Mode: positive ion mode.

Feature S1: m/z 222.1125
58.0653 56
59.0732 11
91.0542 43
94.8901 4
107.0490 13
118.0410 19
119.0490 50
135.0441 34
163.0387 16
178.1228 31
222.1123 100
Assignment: The ion is C12H16NO3+. Confidence 1.00. tR 6.7 min.
Peaks:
  58.0653 C3H8N+
  91.0542 C7H7+
  107.0490 C7H7O+
  118.0410 C8H6O+•
  119.0490 C8H7O+
  135.0441 C8H7O2+ (C4H9NO lost)
  163.0387 C9H7O3+ (C3H9N lost)
  178.1228 C11H16NO+ (CO2 lost)
  222.1123 C12H16NO3+ (precursor)

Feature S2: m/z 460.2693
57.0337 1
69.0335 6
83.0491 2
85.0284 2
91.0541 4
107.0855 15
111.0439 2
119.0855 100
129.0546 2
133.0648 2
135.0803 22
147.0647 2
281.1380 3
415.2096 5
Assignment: Level 4: C26H38NO6+. tR 6.7 min.
Peaks:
  69.0335 C4H5O+
  107.0855 C8H11+
  119.0855 C9H11+
  135.0803 C9H11O+

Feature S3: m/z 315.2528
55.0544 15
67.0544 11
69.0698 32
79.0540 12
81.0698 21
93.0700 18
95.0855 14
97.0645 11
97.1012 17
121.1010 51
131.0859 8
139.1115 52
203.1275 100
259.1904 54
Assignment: Neutral formula C18H34O4 ([M+H]+); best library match Dibutyl sebacate, SMILES CCCCOC(=O)CCCCCCCCC(=O)OCCCC. Compound class: Fatty Acyls. tR 6.8 min.
Peaks:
  55.0544 C4H7+
  67.0544 C5H7+
  69.0698 C5H9+
  79.0540 C6H7+
  81.0698 C6H9+
  93.0700 C7H9+
  95.0855 C7H11+
  97.0645 C6H9O+
  97.1012 C7H13+
  121.1010 C9H13+
  131.0859 C10H11+
  139.1115 C9H15O+
  203.1275 C10H19O4+
  259.1904 C14H27O4+ from *OC(=O)CCCCCCCCC(=O)OCCCC

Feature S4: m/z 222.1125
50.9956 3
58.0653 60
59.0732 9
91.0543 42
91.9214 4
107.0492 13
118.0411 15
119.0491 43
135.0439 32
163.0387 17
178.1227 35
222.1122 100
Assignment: The ion is C12H16NO3+. Confidence 1.00. tR 6.8 min.
Peaks:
  58.0653 C3H8N+
  91.0543 C7H7+
  107.0492 C7H7O+
  118.0411 C8H6O+•
  119.0491 C8H7O+
  135.0439 C8H7O2+ (C4H9NO lost)
  163.0387 C9H7O3+ (C3H9N lost)
  178.1227 C11H16NO+ (CO2 lost)
  222.1122 C12H16NO3+ (precursor)

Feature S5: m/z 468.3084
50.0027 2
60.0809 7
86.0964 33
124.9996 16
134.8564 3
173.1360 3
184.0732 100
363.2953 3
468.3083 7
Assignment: The ion is C22H47NO7P+. Class: Glycerophospholipids. Confidence 1.00. tR 6.8 min.
Peaks:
  60.0809 C3H10N+
  86.0964 C5H12N+
  124.9996 C2H6O4P+
  184.0732 C5H15NO4P+
  468.3083 C22H47NO7P+ (precursor)

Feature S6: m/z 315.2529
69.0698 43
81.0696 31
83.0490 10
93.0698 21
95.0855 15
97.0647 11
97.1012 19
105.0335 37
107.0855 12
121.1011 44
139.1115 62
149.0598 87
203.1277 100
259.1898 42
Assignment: C18H34O4, [M+H]+: Dibutyl sebacate or an isomer (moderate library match). CCCCOC(=O)CCCCCCCCC(=O)OCCCC. tR 6.8 min.
Peaks:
  69.0698 C5H9+
  81.0696 C6H9+
  83.0490 C5H7O+
  93.0698 C7H9+
  95.0855 C7H11+
  97.0647 C6H9O+
  97.1012 C7H13+
  107.0855 C8H11+
  121.1011 C9H13+
  139.1115 C9H15O+
  203.1277 C10H19O4+
  259.1898 C14H27O4+ (C4H8 lost)

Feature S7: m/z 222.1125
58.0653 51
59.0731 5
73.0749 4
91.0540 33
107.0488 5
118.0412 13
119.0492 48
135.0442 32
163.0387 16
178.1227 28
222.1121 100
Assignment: The ion is C12H16NO3+. Confidence 1.00. tR 6.8 min.
Peaks:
  58.0653 C3H8N+
  91.0540 C7H7+
  107.0488 C7H7O+
  118.0412 C8H6O+•
  119.0492 C8H7O+
  135.0442 C8H7O2+ (C4H9NO lost)
  163.0387 C9H7O3+ (C3H9N lost)
  178.1227 C11H16NO+ (CO2 lost)
  222.1121 C12H16NO3+ (precursor)

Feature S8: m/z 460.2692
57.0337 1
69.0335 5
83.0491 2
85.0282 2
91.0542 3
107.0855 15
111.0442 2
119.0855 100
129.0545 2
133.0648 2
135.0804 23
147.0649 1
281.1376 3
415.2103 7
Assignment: Level 4: C26H38NO6+. tR 6.9 min.
Peaks:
  69.0335 C4H5O+
  107.0855 C8H11+
  119.0855 C9H11+
  135.0804 C9H11O+
  415.2103 C24H31O6+ (C2H7N lost)

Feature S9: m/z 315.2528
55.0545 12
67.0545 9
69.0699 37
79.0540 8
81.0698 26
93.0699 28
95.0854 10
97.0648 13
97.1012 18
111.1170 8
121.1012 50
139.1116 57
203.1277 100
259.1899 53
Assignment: Dibutyl sebacate, C18H34O4, [M+H]+, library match (level 2). SMILES CCCCOC(=O)CCCCCCCCC(=O)OCCCC No standard was run, so an isomer is possible. (Fatty Acyls). tR 6.9 min.
Peaks:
  55.0545 C4H7+
  67.0545 C5H7+
  69.0699 C5H9+
  79.0540 C6H7+
  81.0698 C6H9+
  93.0699 C7H9+
  95.0854 C7H11+
  97.0648 C6H9O+
  97.1012 C7H13+
  111.1170 C8H15+
  121.1012 C9H13+
  139.1116 C9H15O+
  203.1277 C10H19O4+
  259.1899 C14H27O4+ from *OC(=O)CCCCCCCCC(=O)OCCCC

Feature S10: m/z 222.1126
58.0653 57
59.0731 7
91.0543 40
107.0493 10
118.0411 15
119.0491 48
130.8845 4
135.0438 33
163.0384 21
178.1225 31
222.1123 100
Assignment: The ion is C12H16NO3+. Confidence 1.00. tR 6.9 min.
Peaks:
  58.0653 C3H8N+
  91.0543 C7H7+
  107.0493 C7H7O+
  118.0411 C8H6O+•
  119.0491 C8H7O+
  135.0438 C8H7O2+ (C4H9NO lost)
  163.0384 C9H7O3+ (C3H9N lost)
  178.1225 C11H16NO+ (CO2 lost)
  222.1123 C12H16NO3+ (precursor)

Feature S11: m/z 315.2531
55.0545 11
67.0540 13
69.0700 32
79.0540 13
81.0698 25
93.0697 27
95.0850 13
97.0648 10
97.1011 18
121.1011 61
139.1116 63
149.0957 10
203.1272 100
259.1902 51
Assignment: C18H34O4, seen as [M+H]+. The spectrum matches Dibutyl sebacate, O=C(CCCCCCCCC(=O)OCCCC)OCCCC (MSI level 2). tR 6.9 min.
Peaks:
  55.0545 C4H7+
  67.0540 C5H7+
  69.0700 C5H9+
  79.0540 C6H7+
  81.0698 C6H9+
  93.0697 C7H9+
  95.0850 C7H11+
  97.0648 C6H9O+
  97.1011 C7H13+
  121.1011 C9H13+
  139.1116 C9H15O+
  149.0957 C10H13O+
  203.1272 C10H19O4+
  259.1902 C14H27O4+ from *OC(=O)CCCCCCCCC(=O)OCCCC

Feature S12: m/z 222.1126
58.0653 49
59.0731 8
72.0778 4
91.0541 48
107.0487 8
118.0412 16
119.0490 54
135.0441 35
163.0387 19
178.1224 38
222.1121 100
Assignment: The ion is C12H16NO3+. Confidence 1.00. tR 7.0 min.
Peaks:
  58.0653 C3H8N+
  91.0541 C7H7+
  107.0487 C7H7O+
  118.0412 C8H6O+•
  119.0490 C8H7O+
  135.0441 C8H7O2+ (C4H9NO lost)
  163.0387 C9H7O3+ (C3H9N lost)
  178.1224 C11H16NO+ (CO2 lost)
  222.1121 C12H16NO3+ (precursor)

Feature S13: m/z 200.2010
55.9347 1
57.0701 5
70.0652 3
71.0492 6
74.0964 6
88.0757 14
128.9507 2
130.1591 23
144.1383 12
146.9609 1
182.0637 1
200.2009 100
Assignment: Ion C12H26NO+, likely [M+H]+ of C12H25NO; structure open. Confidence 0.99. tR 7.0 min.
Possible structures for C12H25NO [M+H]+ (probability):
  N,N-dibutylbutanamide, CCCCN(CCCC)C(=O)CCC 0.47
  something else 0.53
Peaks:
  57.0701 C4H9+
  70.0652 C4H8N+
  71.0492 C4H7O+
  74.0964 C4H12N+
  88.0757 C4H10NO+
  130.1591 C8H20N+ (C4H6O lost)
  144.1383 C8H18NO+ (C4H8 lost)
  200.2009 C12H26NO+ (precursor)

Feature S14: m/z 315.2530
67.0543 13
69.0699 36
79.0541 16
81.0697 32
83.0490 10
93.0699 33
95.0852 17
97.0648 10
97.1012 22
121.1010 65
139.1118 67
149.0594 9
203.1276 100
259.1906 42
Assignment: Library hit: Dibutyl sebacate; C18H34O4; [M+H]+; CCCCOC(=O)CCCCCCCCC(=O)OCCCC. No standard was run, so an isomer is possible. Class: Lipids and lipid-like molecules / Fatty Acyls. tR 7.0 min.
Peaks:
  67.0543 C5H7+
  69.0699 C5H9+
  79.0541 C6H7+
  81.0697 C6H9+
  83.0490 C5H7O+
  93.0699 C7H9+
  95.0852 C7H11+
  97.0648 C6H9O+
  97.1012 C7H13+
  121.1010 C9H13+
  139.1118 C9H15O+
  203.1276 C10H19O4+
  259.1906 C14H27O4+ from *OC(=O)CCCCCCCCC(=O)OCCCC

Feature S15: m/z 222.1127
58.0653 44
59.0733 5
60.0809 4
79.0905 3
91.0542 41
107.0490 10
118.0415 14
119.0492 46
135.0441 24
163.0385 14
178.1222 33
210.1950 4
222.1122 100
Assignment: The ion is C12H16NO3+. Confidence 1.00. tR 7.0 min.
Peaks:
  58.0653 C3H8N+
  60.0809 C3H10N+
  91.0542 C7H7+
  107.0490 C7H7O+
  118.0415 C8H6O+•
  119.0492 C8H7O+
  135.0441 C8H7O2+ (C4H9NO lost)
  163.0385 C9H7O3+ (C3H9N lost)
  178.1222 C11H16NO+ (CO2 lost)
  222.1122 C12H16NO3+ (precursor)

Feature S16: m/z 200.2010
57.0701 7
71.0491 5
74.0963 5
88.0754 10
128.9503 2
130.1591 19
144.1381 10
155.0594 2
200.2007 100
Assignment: Ion C12H26NO+, likely [M+H]+ of C12H25NO; structure open. Confidence 0.99. tR 7.0 min.
Possible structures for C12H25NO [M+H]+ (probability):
  N,N-dibutylbutanamide, CCCCN(CCCC)C(=O)CCC 0.47
  something else 0.53
Peaks:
  57.0701 C4H9+
  71.0491 C4H7O+
  74.0963 C4H12N+
  88.0754 C4H10NO+
  130.1591 C8H20N+ (C4H6O lost)
  144.1381 C8H18NO+ (C4H8 lost)
  200.2007 C12H26NO+ (precursor)

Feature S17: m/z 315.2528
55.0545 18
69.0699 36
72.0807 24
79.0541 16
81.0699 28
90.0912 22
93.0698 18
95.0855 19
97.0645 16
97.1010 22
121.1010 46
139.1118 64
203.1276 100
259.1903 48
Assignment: C18H34O4, seen as [M+H]+. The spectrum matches Dibutyl sebacate, CCCCOC(=O)CCCCCCCCC(=O)OCCCC (MSI level 2). tR 7.1 min.
Peaks:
  55.0545 C4H7+
  69.0699 C5H9+
  79.0541 C6H7+
  81.0699 C6H9+
  93.0698 C7H9+
  95.0855 C7H11+
  97.0645 C6H9O+
  97.1010 C7H13+
  121.1010 C9H13+
  139.1118 C9H15O+
  203.1276 C10H19O4+
  259.1903 C14H27O4+ from *OC(=O)CCCCCCCCC(=O)OCCCC

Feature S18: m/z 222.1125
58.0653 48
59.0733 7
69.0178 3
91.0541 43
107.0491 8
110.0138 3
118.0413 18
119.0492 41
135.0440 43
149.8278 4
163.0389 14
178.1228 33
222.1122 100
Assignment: The ion is C12H16NO3+. Confidence 1.00. tR 7.1 min.
Peaks:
  58.0653 C3H8N+
  91.0541 C7H7+
  107.0491 C7H7O+
  118.0413 C8H6O+•
  119.0492 C8H7O+
  135.0440 C8H7O2+ (C4H9NO lost)
  163.0389 C9H7O3+ (C3H9N lost)
  178.1228 C11H16NO+ (CO2 lost)
  222.1122 C12H16NO3+ (precursor)

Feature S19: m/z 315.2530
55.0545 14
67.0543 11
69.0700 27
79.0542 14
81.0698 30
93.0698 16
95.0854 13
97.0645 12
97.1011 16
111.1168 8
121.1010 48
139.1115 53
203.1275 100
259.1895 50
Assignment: [M+H]+ of Dibutyl sebacate (C18H34O4); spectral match. CCCCOC(=O)CCCCCCCCC(=O)OCCCC No standard was run, so an isomer is possible. Compound class: Lipids and lipid-like molecules > Fatty Acyls. tR 7.1 min.
Peaks:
  55.0545 C4H7+
  67.0543 C5H7+
  69.0700 C5H9+
  79.0542 C6H7+
  81.0698 C6H9+
  93.0698 C7H9+
  95.0854 C7H11+
  97.0645 C6H9O+
  97.1011 C7H13+
  111.1168 C8H15+
  121.1010 C9H13+
  139.1115 C9H15O+
  203.1275 C10H19O4+
  259.1895 C14H27O4+ from *OC(=O)CCCCCCCCC(=O)OCCCC

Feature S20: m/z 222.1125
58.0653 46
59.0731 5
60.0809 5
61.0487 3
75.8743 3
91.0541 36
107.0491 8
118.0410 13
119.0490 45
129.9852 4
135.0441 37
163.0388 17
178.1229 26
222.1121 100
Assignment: The ion is C12H16NO3+. Confidence 1.00. tR 7.1 min.
Peaks:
  58.0653 C3H8N+
  60.0809 C3H10N+
  91.0541 C7H7+
  107.0491 C7H7O+
  118.0410 C8H6O+•
  119.0490 C8H7O+
  135.0441 C8H7O2+ (C4H9NO lost)
  163.0388 C9H7O3+ (C3H9N lost)
  178.1229 C11H16NO+ (CO2 lost)
  222.1121 C12H16NO3+ (precursor)

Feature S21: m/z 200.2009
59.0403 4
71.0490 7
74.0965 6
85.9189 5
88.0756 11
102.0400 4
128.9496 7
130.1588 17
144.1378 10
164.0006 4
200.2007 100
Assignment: Ion C12H26NO+, likely [M+H]+ of C12H25NO; structure open. Confidence 0.94. tR 7.1 min.
Possible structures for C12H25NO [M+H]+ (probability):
  N,N-dibutylbutanamide, CCCCN(CCCC)C(=O)CCC 0.47
  something else 0.53
Peaks:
  71.0490 C4H7O+
  74.0965 C4H12N+
  88.0756 C4H10NO+
  130.1588 C8H20N+ (C4H6O lost)
  144.1378 C8H18NO+ (C4H8 lost)
  200.2007 C12H26NO+ (precursor)

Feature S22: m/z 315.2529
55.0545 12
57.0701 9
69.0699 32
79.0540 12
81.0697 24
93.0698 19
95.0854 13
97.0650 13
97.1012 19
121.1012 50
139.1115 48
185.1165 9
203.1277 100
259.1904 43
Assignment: C18H34O4, seen as [M+H]+. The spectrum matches Dibutyl sebacate, CCCCOC(=O)CCCCCCCCC(=O)OCCCC (MSI level 2). No standard was run, so an isomer is possible. (Fatty Acyls). tR 7.2 min.
Peaks:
  55.0545 C4H7+
  57.0701 C4H9+ from *CCCC
  69.0699 C5H9+
  79.0540 C6H7+
  81.0697 C6H9+
  93.0698 C7H9+
  95.0854 C7H11+
  97.0650 C6H9O+
  97.1012 C7H13+
  121.1012 C9H13+
  139.1115 C9H15O+
  185.1165 C10H17O3+
  203.1277 C10H19O4+
  259.1904 C14H27O4+ from *OC(=O)CCCCCCCCC(=O)OCCCC

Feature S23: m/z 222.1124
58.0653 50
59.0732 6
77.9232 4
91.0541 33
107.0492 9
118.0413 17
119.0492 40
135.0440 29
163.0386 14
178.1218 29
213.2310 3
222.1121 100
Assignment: The ion is C12H16NO3+. Confidence 1.00. tR 7.2 min.
Peaks:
  58.0653 C3H8N+
  91.0541 C7H7+
  107.0492 C7H7O+
  118.0413 C8H6O+•
  119.0492 C8H7O+
  135.0440 C8H7O2+ (C4H9NO lost)
  163.0386 C9H7O3+ (C3H9N lost)
  178.1218 C11H16NO+ (CO2 lost)
  222.1121 C12H16NO3+ (precursor)

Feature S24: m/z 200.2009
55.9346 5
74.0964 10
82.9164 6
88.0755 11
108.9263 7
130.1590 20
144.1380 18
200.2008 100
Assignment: Ion C12H26NO+, likely [M+H]+ of C12H25NO; structure open. Confidence 0.94. tR 7.2 min.
Possible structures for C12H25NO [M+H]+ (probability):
  N,N-dibutylbutanamide, CCCCN(CCCC)C(=O)CCC 0.28
  N,N-dibutyl-2-methylpropanamide, CCCCN(CCCC)C(=O)C(C)C 0.14
  something else 0.58
Peaks:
  74.0964 C4H12N+
  88.0755 C4H10NO+
  130.1590 C8H20N+ (C4H6O lost)
  144.1380 C8H18NO+ (C4H8 lost)
  200.2008 C12H26NO+ (precursor)

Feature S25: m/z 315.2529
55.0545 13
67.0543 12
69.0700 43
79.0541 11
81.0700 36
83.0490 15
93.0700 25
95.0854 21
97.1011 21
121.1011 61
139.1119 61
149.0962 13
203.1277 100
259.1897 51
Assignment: [M+H]+, C18H34O4, CCCCOC(=O)CCCCCCCCC(=O)OCCCC, Dibutyl sebacate [level 2] Stereochemistry is not determined. Class: Lipids and lipid-like molecules / Fatty Acyls. tR 7.2 min.
Peaks:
  55.0545 C4H7+
  67.0543 C5H7+
  69.0700 C5H9+
  79.0541 C6H7+
  81.0700 C6H9+
  83.0490 C5H7O+
  93.0700 C7H9+
  95.0854 C7H11+
  97.1011 C7H13+
  121.1011 C9H13+
  139.1119 C9H15O+
  149.0962 C10H13O+
  203.1277 C10H19O4+
  259.1897 C14H27O4+ from *OC(=O)CCCCCCCCC(=O)OCCCC

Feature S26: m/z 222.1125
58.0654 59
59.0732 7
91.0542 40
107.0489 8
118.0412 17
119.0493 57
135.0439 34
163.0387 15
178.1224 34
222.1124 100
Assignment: The ion is C12H16NO3+. Confidence 1.00. tR 7.3 min.
Peaks:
  58.0654 C3H8N+
  91.0542 C7H7+
  107.0489 C7H7O+
  118.0412 C8H6O+•
  119.0493 C8H7O+
  135.0439 C8H7O2+ (C4H9NO lost)
  163.0387 C9H7O3+ (C3H9N lost)
  178.1224 C11H16NO+ (CO2 lost)
  222.1124 C12H16NO3+ (precursor)

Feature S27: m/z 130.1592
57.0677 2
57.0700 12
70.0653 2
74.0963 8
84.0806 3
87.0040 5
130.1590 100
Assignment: The ion is C8H20N+. Class: Organonitrogen compounds. Confidence 1.00. tR 7.3 min.
Peaks:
  57.0700 C4H9+ (C4H11N lost)
  74.0963 C4H12N+ (C4H8 lost)
  130.1590 C8H20N+ (precursor)

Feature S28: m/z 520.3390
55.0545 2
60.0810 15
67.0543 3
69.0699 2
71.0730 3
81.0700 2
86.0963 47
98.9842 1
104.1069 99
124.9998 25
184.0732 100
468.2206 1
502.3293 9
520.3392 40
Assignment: LPC 18:2, C26H50NO7P, [M+H]+; lysophosphatidylcholine by its class-specific fragments. The chain is known only by its carbons and double bonds. tR 7.3 min.
Peaks:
  60.0810 C3H10N+
  86.0963 C5H12N+
  104.1069 C5H14NO+
  124.9998 C2H6O4P+
  184.0732 C5H15NO4P+
  502.3293 C26H49NO6P+ (H2O lost)
  520.3392 C26H51NO7P+ (precursor)

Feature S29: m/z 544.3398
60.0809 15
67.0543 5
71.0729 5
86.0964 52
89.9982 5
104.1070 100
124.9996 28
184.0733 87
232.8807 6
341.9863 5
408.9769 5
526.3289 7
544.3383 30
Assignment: lysophosphatidylcholine; LPC 20:4; C28H50NO7P; [M+H]+. tR 7.3 min.
Peaks:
  60.0809 C3H10N+
  67.0543 C5H7+
  86.0964 C5H12N+
  104.1070 C5H14NO+
  124.9996 C2H6O4P+
  184.0733 C5H15NO4P+
  526.3289 C28H49NO6P+ (H2O lost)
  544.3383 C28H51NO7P+ (precursor)

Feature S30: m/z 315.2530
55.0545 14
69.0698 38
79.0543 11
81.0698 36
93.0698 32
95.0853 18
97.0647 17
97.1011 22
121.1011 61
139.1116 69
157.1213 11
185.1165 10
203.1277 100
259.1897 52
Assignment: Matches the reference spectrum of Dibutyl sebacate. Formula C18H34O4, ion [M+H]+, structure CCCCOC(=O)CCCCCCCCC(=O)OCCCC. No standard was run, so an isomer is possible. tR 7.3 min.
Peaks:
  55.0545 C4H7+
  69.0698 C5H9+
  79.0543 C6H7+
  81.0698 C6H9+
  93.0698 C7H9+
  95.0853 C7H11+
  97.0647 C6H9O+
  97.1011 C7H13+
  121.1011 C9H13+
  139.1116 C9H15O+
  157.1213 C9H17O2+ from *CCCCC(=O)OCCCC
  185.1165 C10H17O3+
  203.1277 C10H19O4+
  259.1897 C14H27O4+ from *OC(=O)CCCCCCCCC(=O)OCCCC

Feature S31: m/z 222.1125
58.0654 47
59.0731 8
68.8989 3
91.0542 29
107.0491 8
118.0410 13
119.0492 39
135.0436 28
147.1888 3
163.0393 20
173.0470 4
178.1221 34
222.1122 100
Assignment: The ion is C12H16NO3+. Confidence 1.00. tR 7.3 min.
Peaks:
  58.0654 C3H8N+
  91.0542 C7H7+
  107.0491 C7H7O+
  118.0410 C8H6O+•
  119.0492 C8H7O+
  135.0436 C8H7O2+ (C4H9NO lost)
  163.0393 C9H7O3+ (C3H9N lost)
  178.1221 C11H16NO+ (CO2 lost)
  222.1122 C12H16NO3+ (precursor)

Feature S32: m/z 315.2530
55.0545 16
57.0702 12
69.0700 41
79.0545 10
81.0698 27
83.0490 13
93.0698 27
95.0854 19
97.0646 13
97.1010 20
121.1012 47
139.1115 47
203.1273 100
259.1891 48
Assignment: Putatively Dibutyl sebacate (C18H34O4, [M+H]+): CCCCOC(=O)CCCCCCCCC(=O)OCCCC. Compound class: Fatty Acyls. tR 7.4 min.
Peaks:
  55.0545 C4H7+
  57.0702 C4H9+ from *CCCC
  69.0700 C5H9+
  79.0545 C6H7+
  81.0698 C6H9+
  83.0490 C5H7O+
  93.0698 C7H9+
  95.0854 C7H11+
  97.0646 C6H9O+
  97.1010 C7H13+
  121.1012 C9H13+
  139.1115 C9H15O+
  203.1273 C10H19O4+

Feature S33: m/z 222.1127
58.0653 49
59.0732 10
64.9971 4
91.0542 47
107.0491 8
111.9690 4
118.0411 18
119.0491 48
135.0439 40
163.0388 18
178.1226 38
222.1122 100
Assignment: The ion is C12H16NO3+. Confidence 1.00. tR 7.4 min.
Peaks:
  58.0653 C3H8N+
  91.0542 C7H7+
  107.0491 C7H7O+
  118.0411 C8H6O+•
  119.0491 C8H7O+
  135.0439 C8H7O2+ (C4H9NO lost)
  163.0388 C9H7O3+ (C3H9N lost)
  178.1226 C11H16NO+ (CO2 lost)
  222.1122 C12H16NO3+ (precursor)

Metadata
Organism: Homo sapiens
MS platform: Q Exactive
Treatment: after Trikafta
Clinical group: cystic fibrosis
Data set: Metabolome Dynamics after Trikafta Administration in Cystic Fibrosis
Tags: Cystic fibrosis, TRIKAFTA
Repository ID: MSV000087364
